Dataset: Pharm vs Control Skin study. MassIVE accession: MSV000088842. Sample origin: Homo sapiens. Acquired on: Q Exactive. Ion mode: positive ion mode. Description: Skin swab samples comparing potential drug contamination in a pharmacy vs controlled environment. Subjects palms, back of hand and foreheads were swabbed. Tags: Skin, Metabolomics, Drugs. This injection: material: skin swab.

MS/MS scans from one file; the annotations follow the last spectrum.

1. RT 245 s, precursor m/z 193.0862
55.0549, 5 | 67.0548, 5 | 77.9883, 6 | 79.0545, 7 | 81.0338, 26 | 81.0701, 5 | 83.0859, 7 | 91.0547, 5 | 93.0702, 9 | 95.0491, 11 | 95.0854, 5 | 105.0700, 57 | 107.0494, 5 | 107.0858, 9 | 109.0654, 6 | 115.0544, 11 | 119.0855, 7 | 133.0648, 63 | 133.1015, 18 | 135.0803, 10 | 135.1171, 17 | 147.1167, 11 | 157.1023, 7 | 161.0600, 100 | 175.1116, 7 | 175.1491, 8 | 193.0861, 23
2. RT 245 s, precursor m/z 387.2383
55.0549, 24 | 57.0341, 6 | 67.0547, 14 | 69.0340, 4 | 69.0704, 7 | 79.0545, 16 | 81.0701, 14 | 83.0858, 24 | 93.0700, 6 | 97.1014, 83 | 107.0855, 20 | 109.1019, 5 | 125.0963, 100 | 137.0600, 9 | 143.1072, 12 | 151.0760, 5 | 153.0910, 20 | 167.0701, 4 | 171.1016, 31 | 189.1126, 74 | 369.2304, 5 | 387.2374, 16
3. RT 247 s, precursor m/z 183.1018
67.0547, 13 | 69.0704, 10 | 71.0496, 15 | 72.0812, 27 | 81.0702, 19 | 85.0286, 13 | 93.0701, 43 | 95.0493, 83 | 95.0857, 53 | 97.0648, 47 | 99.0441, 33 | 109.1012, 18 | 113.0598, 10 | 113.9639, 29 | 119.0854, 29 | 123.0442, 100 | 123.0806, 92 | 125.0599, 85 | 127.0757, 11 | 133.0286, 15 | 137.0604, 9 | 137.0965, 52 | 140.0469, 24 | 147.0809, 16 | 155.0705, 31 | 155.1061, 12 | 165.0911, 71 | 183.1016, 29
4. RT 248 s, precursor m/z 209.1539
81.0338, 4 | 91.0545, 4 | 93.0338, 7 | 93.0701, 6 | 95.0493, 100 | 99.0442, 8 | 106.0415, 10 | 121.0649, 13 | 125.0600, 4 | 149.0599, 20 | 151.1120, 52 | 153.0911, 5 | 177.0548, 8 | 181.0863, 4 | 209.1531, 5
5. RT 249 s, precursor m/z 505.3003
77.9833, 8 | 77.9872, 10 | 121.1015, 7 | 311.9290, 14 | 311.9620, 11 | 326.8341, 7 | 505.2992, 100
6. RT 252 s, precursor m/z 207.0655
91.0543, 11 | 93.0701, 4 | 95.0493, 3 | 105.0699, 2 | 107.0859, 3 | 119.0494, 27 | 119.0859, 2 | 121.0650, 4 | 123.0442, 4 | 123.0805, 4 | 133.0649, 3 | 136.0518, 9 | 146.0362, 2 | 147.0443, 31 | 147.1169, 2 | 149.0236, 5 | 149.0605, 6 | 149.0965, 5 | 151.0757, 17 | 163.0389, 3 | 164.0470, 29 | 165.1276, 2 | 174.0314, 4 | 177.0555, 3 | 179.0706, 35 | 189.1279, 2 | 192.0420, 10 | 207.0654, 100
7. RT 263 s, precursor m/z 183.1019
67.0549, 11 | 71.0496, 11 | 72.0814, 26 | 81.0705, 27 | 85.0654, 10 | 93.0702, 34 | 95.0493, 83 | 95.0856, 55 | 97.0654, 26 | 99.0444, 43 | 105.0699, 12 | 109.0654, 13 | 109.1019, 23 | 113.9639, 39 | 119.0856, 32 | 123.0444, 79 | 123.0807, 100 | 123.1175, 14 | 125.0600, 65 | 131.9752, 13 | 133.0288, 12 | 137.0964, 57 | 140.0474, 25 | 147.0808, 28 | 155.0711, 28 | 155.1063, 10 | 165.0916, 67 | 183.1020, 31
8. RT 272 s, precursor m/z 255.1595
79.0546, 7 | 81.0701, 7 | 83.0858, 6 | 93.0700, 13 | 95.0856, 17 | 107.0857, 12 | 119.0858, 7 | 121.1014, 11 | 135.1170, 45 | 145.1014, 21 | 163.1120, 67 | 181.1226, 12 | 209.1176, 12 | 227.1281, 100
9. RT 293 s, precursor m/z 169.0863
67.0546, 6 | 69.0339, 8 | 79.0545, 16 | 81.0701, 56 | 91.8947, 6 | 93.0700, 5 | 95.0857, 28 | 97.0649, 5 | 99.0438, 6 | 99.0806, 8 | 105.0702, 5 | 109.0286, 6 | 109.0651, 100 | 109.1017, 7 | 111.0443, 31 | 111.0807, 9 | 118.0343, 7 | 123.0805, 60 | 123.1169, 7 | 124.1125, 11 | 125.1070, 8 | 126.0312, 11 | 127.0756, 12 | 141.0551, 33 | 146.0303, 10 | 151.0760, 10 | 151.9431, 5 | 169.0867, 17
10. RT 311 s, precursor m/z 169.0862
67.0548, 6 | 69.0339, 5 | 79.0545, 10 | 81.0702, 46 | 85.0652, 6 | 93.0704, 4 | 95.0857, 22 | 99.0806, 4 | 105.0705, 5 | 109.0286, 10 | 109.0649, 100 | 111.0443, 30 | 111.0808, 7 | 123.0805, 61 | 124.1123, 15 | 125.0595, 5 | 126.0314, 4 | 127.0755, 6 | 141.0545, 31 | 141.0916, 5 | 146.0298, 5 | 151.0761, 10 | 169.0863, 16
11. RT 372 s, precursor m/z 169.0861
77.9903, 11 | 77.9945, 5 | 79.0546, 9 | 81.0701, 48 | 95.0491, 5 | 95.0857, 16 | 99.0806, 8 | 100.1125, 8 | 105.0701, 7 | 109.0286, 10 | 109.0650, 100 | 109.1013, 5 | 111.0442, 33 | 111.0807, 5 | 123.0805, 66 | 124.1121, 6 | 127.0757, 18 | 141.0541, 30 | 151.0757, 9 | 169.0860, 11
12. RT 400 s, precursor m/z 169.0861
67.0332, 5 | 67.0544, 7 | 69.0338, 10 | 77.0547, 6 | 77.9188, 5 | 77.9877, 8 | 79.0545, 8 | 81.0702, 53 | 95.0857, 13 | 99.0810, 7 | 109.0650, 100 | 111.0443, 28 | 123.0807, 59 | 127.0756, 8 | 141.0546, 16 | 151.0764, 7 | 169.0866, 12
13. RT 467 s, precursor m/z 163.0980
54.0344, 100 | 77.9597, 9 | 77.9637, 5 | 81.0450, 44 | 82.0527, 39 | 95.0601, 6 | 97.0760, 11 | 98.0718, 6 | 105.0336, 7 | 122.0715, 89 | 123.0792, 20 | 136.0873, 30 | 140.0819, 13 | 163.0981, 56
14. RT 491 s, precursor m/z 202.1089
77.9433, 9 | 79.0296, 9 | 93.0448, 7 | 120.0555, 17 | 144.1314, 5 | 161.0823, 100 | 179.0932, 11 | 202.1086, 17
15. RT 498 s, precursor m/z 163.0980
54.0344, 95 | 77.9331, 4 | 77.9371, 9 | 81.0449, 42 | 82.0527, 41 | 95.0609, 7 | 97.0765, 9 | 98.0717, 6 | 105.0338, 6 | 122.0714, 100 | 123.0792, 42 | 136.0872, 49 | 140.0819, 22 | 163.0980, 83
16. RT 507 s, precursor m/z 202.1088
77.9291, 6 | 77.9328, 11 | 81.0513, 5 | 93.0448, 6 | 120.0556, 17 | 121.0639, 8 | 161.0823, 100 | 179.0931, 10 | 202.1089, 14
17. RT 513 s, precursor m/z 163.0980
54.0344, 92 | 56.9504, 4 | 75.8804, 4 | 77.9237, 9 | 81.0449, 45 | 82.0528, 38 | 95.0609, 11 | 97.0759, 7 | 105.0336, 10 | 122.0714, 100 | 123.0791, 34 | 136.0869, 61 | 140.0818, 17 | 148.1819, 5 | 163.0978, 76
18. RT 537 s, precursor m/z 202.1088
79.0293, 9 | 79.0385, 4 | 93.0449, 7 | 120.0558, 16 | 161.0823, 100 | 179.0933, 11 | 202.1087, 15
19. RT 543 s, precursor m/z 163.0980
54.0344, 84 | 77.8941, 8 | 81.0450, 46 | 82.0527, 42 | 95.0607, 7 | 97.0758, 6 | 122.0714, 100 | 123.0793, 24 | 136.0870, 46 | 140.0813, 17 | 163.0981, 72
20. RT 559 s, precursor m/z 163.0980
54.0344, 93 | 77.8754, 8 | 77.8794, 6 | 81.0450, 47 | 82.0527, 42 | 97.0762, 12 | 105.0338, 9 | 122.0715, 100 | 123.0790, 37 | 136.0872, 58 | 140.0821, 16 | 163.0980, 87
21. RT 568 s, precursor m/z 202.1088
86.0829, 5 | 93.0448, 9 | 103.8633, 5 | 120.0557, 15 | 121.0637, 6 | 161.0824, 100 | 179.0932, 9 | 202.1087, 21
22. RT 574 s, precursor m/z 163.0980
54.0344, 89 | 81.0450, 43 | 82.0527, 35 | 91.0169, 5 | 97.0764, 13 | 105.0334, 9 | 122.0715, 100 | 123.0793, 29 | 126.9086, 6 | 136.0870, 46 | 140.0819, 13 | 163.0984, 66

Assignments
1 (193.0862): Composition C11H13O3+; not identified further. Estimated probability 1.00.
Fragment ions: 55.0549 C4H7+ (loss of C7H6O3) | 67.0548 C5H7+ (loss of C6H6O3) | 79.0545 C6H7+ (loss of C5H6O3) | 81.0338 C5H5O+ (loss of C6H8O2) | 81.0701 C6H9+ (loss of C5H4O3) | 91.0547 C7H7+ (loss of C4H6O3) | 93.0702 C7H9+ (loss of C4H4O3) | 95.0491 C6H7O+ (loss of C5H6O2) | 95.0854 C7H11+ (loss of C4H2O3) | 105.0700 C8H9+ (loss of C3H4O3) | 107.0494 C7H7O+ (loss of C4H6O2) | 107.0858 C8H11+ (loss of C3H2O3) | 109.0654 C7H9O+ (loss of C4H4O2) | 115.0544 C9H7+ (loss of C2H6O3) | 119.0855 C9H11+ (loss of C2H2O3) | 133.0648 C9H9O+ (loss of C2H4O2) | 135.0803 C9H11O+ (loss of C2H2O2) | 161.0600 C10H9O2+ (loss of CH4O) | 193.0861 C11H13O3+ (precursor)
2 (387.2383): Composition C20H35O7+; not identified further.
Fragment ions: 55.0549 C4H7+ | 57.0341 C3H5O+ | 67.0547 C5H7+ | 69.0340 C4H5O+ | 69.0704 C5H9+ | 79.0545 C6H7+ | 81.0701 C6H9+ | 83.0858 C6H11+ | 93.0700 C7H9+ | 97.1014 C7H13+ | 107.0855 C8H11+ | 109.1019 C8H13+ | 125.0963 C8H13O+ | 137.0600 C8H9O2+ | 143.1072 C8H15O2+ | 151.0760 C9H11O2+ | 153.0910 C9H13O2+ | 167.0701 C9H11O3+ | 171.1016 C9H15O3+ | 189.1126 C9H17O4+ (loss of C11H18O3) | 387.2374 C20H35O7+ (precursor)
3 (183.1018): Composition C10H15O3+; not identified further. Estimated probability 1.00.
Fragment ions: 67.0547 C5H7+ (loss of C5H8O3) | 69.0704 C5H9+ (loss of C5H6O3) | 71.0496 C4H7O+ (loss of C6H8O2) | 81.0702 C6H9+ (loss of C4H6O3) | 85.0286 C4H5O2+ (loss of C6H10O) | 93.0701 C7H9+ (loss of C3H6O3) | 95.0493 C6H7O+ (loss of C4H8O2) | 95.0857 C7H11+ (loss of C3H4O3) | 97.0648 C6H9O+ (loss of C4H6O2) | 99.0441 C5H7O2+ (loss of C5H8O) | 109.1012 C8H13+ (loss of C2H2O3) | 113.0598 C6H9O2+ (loss of C4H6O) | 119.0854 C9H11+ (loss of CH2O2 + H2O) | 123.0442 C7H7O2+ (loss of C3H8O) | 123.0806 C8H11O+ (loss of C2H4O2) | 125.0599 C7H9O2+ (loss of C3H6O) | 127.0757 C7H11O2+ (loss of C3H4O) | 137.0604 C8H9O2+ (loss of C2H6O) | 137.0965 C9H13O+ (loss of CH2O2) | 140.0469 C7H8O3+• | 147.0809 C10H11O+ (loss of 2 H2O) | 155.0705 C8H11O3+ (loss of C2H4) | 155.1061 C9H15O2+ (loss of CO) | 165.0911 C10H13O2+ (loss of H2O) | 183.1016 C10H15O3+ (precursor)
4 (209.1539): Composition C13H21O2+; not identified further.
Fragment ions: 81.0338 C5H5O+ (loss of C8H16O) | 91.0545 C7H7+ (loss of C6H14O2) | 93.0338 C6H5O+ (loss of C7H16O) | 93.0701 C7H9+ (loss of C6H12O2) | 95.0493 C6H7O+ (loss of C7H14O) | 99.0442 C5H7O2+ (loss of C8H14) | 106.0415 C7H6O+• | 121.0649 C8H9O+ (loss of C5H12O) | 125.0600 C7H9O2+ (loss of C6H12) | 151.1120 C10H15O+ (loss of C3H6O) | 153.0911 C9H13O2+ (loss of C4H8) | 209.1531 C13H21O2+ (precursor)
5 (505.3003): Not annotated.
6 (207.0655): Likely formula C11H10O4 ([M+H]+, ion C11H11O4+). Estimated probability 0.95.
Fragment ions: 91.0543 C7H7+ (loss of C4H4O4) | 93.0701 C7H9+ (loss of C4H2O4) | 95.0493 C6H7O+ (loss of C5H4O3) | 105.0699 C8H9+ (loss of C3H2O4) | 107.0859 C8H11+ (loss of C3O4) | 119.0494 C8H7O+ (loss of C3H4O3) | 119.0859 C9H11+ (loss of C2O4) | 121.0650 C8H9O+ (loss of C3H2O3) | 123.0442 C7H7O2+ (loss of C4H4O2) | 123.0805 C8H11O+ (loss of C3O3) | 133.0649 C9H9O+ (loss of C2H2O3) | 136.0518 C8H8O2+• | 147.0443 C9H7O2+ (loss of C2H4O2) | 149.0236 C8H5O3+ (loss of C3H6O) | 149.0605 C9H9O2+ (loss of C2H2O2) | 151.0757 C9H11O2+ (loss of C2O2) | 163.0389 C9H7O3+ (loss of C2H4O) | 164.0470 C9H8O3+• | 174.0314 C10H6O3+• | 177.0555 C10H9O3+ (loss of CH2O) | 179.0706 C10H11O3+ (loss of CO) | 192.0420 C10H8O4+• | 207.0654 C11H11O4+ (precursor)
7 (183.1019): Composition C10H15O3+; not identified further.
Fragment ions: 67.0549 C5H7+ (loss of C5H8O3) | 71.0496 C4H7O+ (loss of C6H8O2) | 81.0705 C6H9+ (loss of C4H6O3) | 85.0654 C5H9O+ (loss of C5H6O2) | 93.0702 C7H9+ (loss of C3H6O3) | 95.0493 C6H7O+ (loss of C4H8O2) | 95.0856 C7H11+ (loss of C3H4O3) | 97.0654 C6H9O+ (loss of C4H6O2) | 99.0444 C5H7O2+ (loss of C5H8O) | 105.0699 C8H9+ (loss of C2H6O3) | 109.0654 C7H9O+ (loss of C3H6O2) | 109.1019 C8H13+ (loss of C2H2O3) | 119.0856 C9H11+ (loss of CH2O2 + H2O) | 123.0444 C7H7O2+ (loss of C3H8O) | 123.0807 C8H11O+ (loss of C2H4O2) | 125.0600 C7H9O2+ (loss of C3H6O) | 137.0964 C9H13O+ (loss of CH2O2) | 140.0474 C7H8O3+• | 147.0808 C10H11O+ (loss of 2 H2O) | 155.0711 C8H11O3+ (loss of C2H4) | 155.1063 C9H15O2+ (loss of CO) | 165.0916 C10H13O2+ (loss of H2O) | 183.1020 C10H15O3+ (precursor)
8 (255.1595): Likely formula C14H22O4 ([M+H]+, ion C14H23O4+). Estimated probability 0.99.
Fragment ions: 79.0546 C6H7+ (loss of C8H16O4) | 81.0701 C6H9+ (loss of C8H14O4) | 83.0858 C6H11+ (loss of C8H12O4) | 93.0700 C7H9+ (loss of C7H14O4) | 95.0856 C7H11+ (loss of C7H12O4) | 107.0857 C8H11+ (loss of C6H12O4) | 119.0858 C9H11+ (loss of C5H12O4) | 121.1014 C9H13+ (loss of C5H10O4) | 135.1170 C10H15+ (loss of C4H8O4) | 145.1014 C11H13+ (loss of C3H10O4) | 163.1120 C11H15O+ (loss of C3H8O3) | 181.1226 C11H17O2+ (loss of C3H6O2) | 209.1176 C12H17O3+ (loss of C2H6O) | 227.1281 C12H19O4+ (loss of C2H4)
9 (169.0863): Likely formula C9H12O3 ([M+H]+, ion C9H13O3+). Estimated probability 0.79.
Candidates for C9H12O3 [M+H]+, with the chance of each: 3-methyl-2-(3-oxobutyl)-2H-furan-5-one, CC(=O)CCC1OC(=O)C=C1C 0.24 | CC(=O)CCC1=C(C)COC1=O (in silico) 0.08 | 3,5-dimethyl-5-(2-oxopropyl)furan-2-one, CC(=O)CC1(C)C=C(C)C(=O)O1 0.05 | 2-(3-oxobutyl)cyclopentane-1,3-dione, CC(=O)CCC1C(=O)CCC1=O 0.03 | not listed 0.60
Fragment ions: 67.0546 C5H7+ (loss of C4H6O3) | 69.0339 C4H5O+ (loss of C5H8O2) | 79.0545 C6H7+ (loss of C3H6O3) | 81.0701 C6H9+ (loss of C3H4O3) | 93.0700 C7H9+ (loss of C2H4O3) | 95.0857 C7H11+ (loss of C2H2O3) | 97.0649 C6H9O+ (loss of C3H4O2) | 99.0438 C5H7O2+ (loss of C4H6O) | 99.0806 C6H11O+ (loss of C3H2O2) | 105.0702 C8H9+ (loss of CH2O2 + H2O) | 109.0286 C6H5O2+ (loss of C3H8O) | 109.0651 C7H9O+ (loss of C2H4O2) | 111.0443 C6H7O2+ (loss of C3H6O) | 111.0807 C7H11O+ (loss of C2H2O2) | 123.0805 C8H11O+ (loss of CH2O2) | 126.0312 C6H6O3+• | 127.0756 C7H11O2+ (loss of C2H2O) | 141.0551 C7H9O3+ (loss of C2H4) | 151.0760 C9H11O2+ (loss of H2O) | 169.0867 C9H13O3+ (precursor)
10 (169.0862): Likely formula C9H12O3 ([M+H]+, ion C9H13O3+). Estimated probability 0.79.
Candidates for C9H12O3 [M+H]+, with the chance of each: 3-methyl-2-(3-oxobutyl)-2H-furan-5-one, CC(=O)CCC1OC(=O)C=C1C 0.24 | CC(=O)CCC1=C(C)COC1=O (in silico) 0.08 | 3,5-dimethyl-5-(2-oxopropyl)furan-2-one, CC(=O)CC1(C)C=C(C)C(=O)O1 0.05 | 2-(3-oxobutyl)cyclopentane-1,3-dione, CC(=O)CCC1C(=O)CCC1=O 0.03 | not listed 0.60
Fragment ions: 67.0548 C5H7+ (loss of C4H6O3) | 69.0339 C4H5O+ (loss of C5H8O2) | 79.0545 C6H7+ (loss of C3H6O3) | 81.0702 C6H9+ (loss of C3H4O3) | 85.0652 C5H9O+ (loss of C4H4O2) | 93.0704 C7H9+ (loss of C2H4O3) | 95.0857 C7H11+ (loss of C2H2O3) | 99.0806 C6H11O+ (loss of C3H2O2) | 105.0705 C8H9+ (loss of CH2O2 + H2O) | 109.0286 C6H5O2+ (loss of C3H8O) | 109.0649 C7H9O+ (loss of C2H4O2) | 111.0443 C6H7O2+ (loss of C3H6O) | 111.0808 C7H11O+ (loss of C2H2O2) | 123.0805 C8H11O+ (loss of CH2O2) | 125.0595 C7H9O2+ (loss of C2H4O) | 127.0755 C7H11O2+ (loss of C2H2O) | 141.0545 C7H9O3+ (loss of C2H4) | 141.0916 C8H13O2+ (loss of CO) | 151.0761 C9H11O2+ (loss of H2O) | 169.0863 C9H13O3+ (precursor)
11 (169.0861): Likely formula C9H12O3 ([M+H]+, ion C9H13O3+).
Candidates for C9H12O3 [M+H]+, with the chance of each: 3-methyl-2-(3-oxobutyl)-2H-furan-5-one, CC(=O)CCC1OC(=O)C=C1C 0.24 | CC(=O)CCC1=C(C)COC1=O (in silico) 0.08 | 3,5-dimethyl-5-(2-oxopropyl)furan-2-one, CC(=O)CC1(C)C=C(C)C(=O)O1 0.05 | 2-(3-oxobutyl)cyclopentane-1,3-dione, CC(=O)CCC1C(=O)CCC1=O 0.03 | not listed 0.60
Fragment ions: 79.0546 C6H7+ (loss of C3H6O3) | 81.0701 C6H9+ (loss of C3H4O3) | 95.0491 C6H7O+ (loss of C3H6O2) | 95.0857 C7H11+ (loss of C2H2O3) | 99.0806 C6H11O+ (loss of C3H2O2) | 105.0701 C8H9+ (loss of CH2O2 + H2O) | 109.0286 C6H5O2+ (loss of C3H8O) | 109.0650 C7H9O+ (loss of C2H4O2) | 111.0442 C6H7O2+ (loss of C3H6O) | 111.0807 C7H11O+ (loss of C2H2O2) | 123.0805 C8H11O+ (loss of CH2O2) | 127.0757 C7H11O2+ (loss of C2H2O) | 141.0541 C7H9O3+ (loss of C2H4) | 151.0757 C9H11O2+ (loss of H2O) | 169.0860 C9H13O3+ (precursor)
12 (169.0861): Likely formula C9H12O3 ([M+H]+, ion C9H13O3+).
Candidates for C9H12O3 [M+H]+, with the chance of each: 3-methyl-2-(3-oxobutyl)-2H-furan-5-one, CC(=O)CCC1OC(=O)C=C1C 0.24 | CC(=O)CCC1=C(C)COC1=O (in silico) 0.08 | 3,5-dimethyl-5-(2-oxopropyl)furan-2-one, CC(=O)CC1(C)C=C(C)C(=O)O1 0.05 | 2-(3-oxobutyl)cyclopentane-1,3-dione, CC(=O)CCC1C(=O)CCC1=O 0.03 | not listed 0.60
Fragment ions: 67.0544 C5H7+ (loss of C4H6O3) | 69.0338 C4H5O+ (loss of C5H8O2) | 79.0545 C6H7+ (loss of C3H6O3) | 81.0702 C6H9+ (loss of C3H4O3) | 95.0857 C7H11+ (loss of C2H2O3) | 99.0810 C6H11O+ (loss of C3H2O2) | 109.0650 C7H9O+ (loss of C2H4O2) | 111.0443 C6H7O2+ (loss of C3H6O) | 123.0807 C8H11O+ (loss of CH2O2) | 127.0756 C7H11O2+ (loss of C2H2O) | 141.0546 C7H9O3+ (loss of C2H4) | 151.0764 C9H11O2+ (loss of H2O) | 169.0866 C9H13O3+ (precursor)
13 (163.0980): Composition C8H11N4+; not identified further.
Fragment ions: 54.0344 C3H4N+ (loss of C5H7N3) | 81.0450 C4H5N2+ (loss of C4H6N2) | 95.0601 C5H7N2+ (loss of C3H4N2) | 97.0760 C5H9N2+ (loss of C3H2N2) | 98.0718 C4H8N3+ (loss of C4H3N) | 122.0715 C6H8N3+ (loss of C2H3N) | 123.0792 C6H9N3+• | 136.0873 C7H10N3+ (loss of HCN) | 163.0981 C8H11N4+ (precursor)
14 (202.1089): Composition C10H12N5+; not identified further. Estimated probability 0.99.
Fragment ions: 79.0296 C4H3N2+ (loss of C6H9N3) | 93.0448 C5H5N2+ (loss of C5H7N3) | 120.0555 C6H6N3+ (loss of C4H6N2) | 161.0823 C8H9N4+ (loss of C2H3N) | 202.1086 C10H12N5+ (precursor)
15 (163.0980): Composition C8H11N4+; not identified further.
Fragment ions: 54.0344 C3H4N+ (loss of C5H7N3) | 81.0449 C4H5N2+ (loss of C4H6N2) | 95.0609 C5H7N2+ (loss of C3H4N2) | 97.0765 C5H9N2+ (loss of C3H2N2) | 98.0717 C4H8N3+ (loss of C4H3N) | 122.0714 C6H8N3+ (loss of C2H3N) | 123.0792 C6H9N3+• | 136.0872 C7H10N3+ (loss of HCN) | 163.0980 C8H11N4+ (precursor)
16 (202.1088): Composition C10H12N5+; not identified further.
Fragment ions: 93.0448 C5H5N2+ (loss of C5H7N3) | 120.0556 C6H6N3+ (loss of C4H6N2) | 161.0823 C8H9N4+ (loss of C2H3N) | 202.1089 C10H12N5+ (precursor)
17 (163.0980): Composition C8H11N4+; not identified further. Estimated probability 1.00.
Fragment ions: 54.0344 C3H4N+ (loss of C5H7N3) | 81.0449 C4H5N2+ (loss of C4H6N2) | 95.0609 C5H7N2+ (loss of C3H4N2) | 97.0759 C5H9N2+ (loss of C3H2N2) | 122.0714 C6H8N3+ (loss of C2H3N) | 123.0791 C6H9N3+• | 136.0869 C7H10N3+ (loss of HCN) | 163.0978 C8H11N4+ (precursor)
18 (202.1088): Composition C10H12N5+; not identified further.
Fragment ions: 79.0293 C4H3N2+ (loss of C6H9N3) | 93.0449 C5H5N2+ (loss of C5H7N3) | 120.0558 C6H6N3+ (loss of C4H6N2) | 161.0823 C8H9N4+ (loss of C2H3N) | 202.1087 C10H12N5+ (precursor)
19 (163.0980): Composition C8H11N4+; not identified further. Estimated probability 1.00.
Fragment ions: 54.0344 C3H4N+ (loss of C5H7N3) | 81.0450 C4H5N2+ (loss of C4H6N2) | 95.0607 C5H7N2+ (loss of C3H4N2) | 97.0758 C5H9N2+ (loss of C3H2N2) | 122.0714 C6H8N3+ (loss of C2H3N) | 123.0793 C6H9N3+• | 136.0870 C7H10N3+ (loss of HCN) | 163.0981 C8H11N4+ (precursor)
20 (163.0980): Composition C8H11N4+; not identified further. Estimated probability 1.00.
Fragment ions: 54.0344 C3H4N+ (loss of C5H7N3) | 81.0450 C4H5N2+ (loss of C4H6N2) | 97.0762 C5H9N2+ (loss of C3H2N2) | 122.0715 C6H8N3+ (loss of C2H3N) | 123.0790 C6H9N3+• | 136.0872 C7H10N3+ (loss of HCN) | 163.0980 C8H11N4+ (precursor)
21 (202.1088): Composition C10H12N5+; not identified further.
Fragment ions: 93.0448 C5H5N2+ (loss of C5H7N3) | 120.0557 C6H6N3+ (loss of C4H6N2) | 161.0824 C8H9N4+ (loss of C2H3N) | 202.1087 C10H12N5+ (precursor)
22 (163.0980): Composition C8H11N4+; not identified further.
Fragment ions: 54.0344 C3H4N+ (loss of C5H7N3) | 81.0450 C4H5N2+ (loss of C4H6N2) | 97.0764 C5H9N2+ (loss of C3H2N2) | 122.0715 C6H8N3+ (loss of C2H3N) | 123.0793 C6H9N3+• | 136.0870 C7H10N3+ (loss of HCN) | 163.0984 C8H11N4+ (precursor)
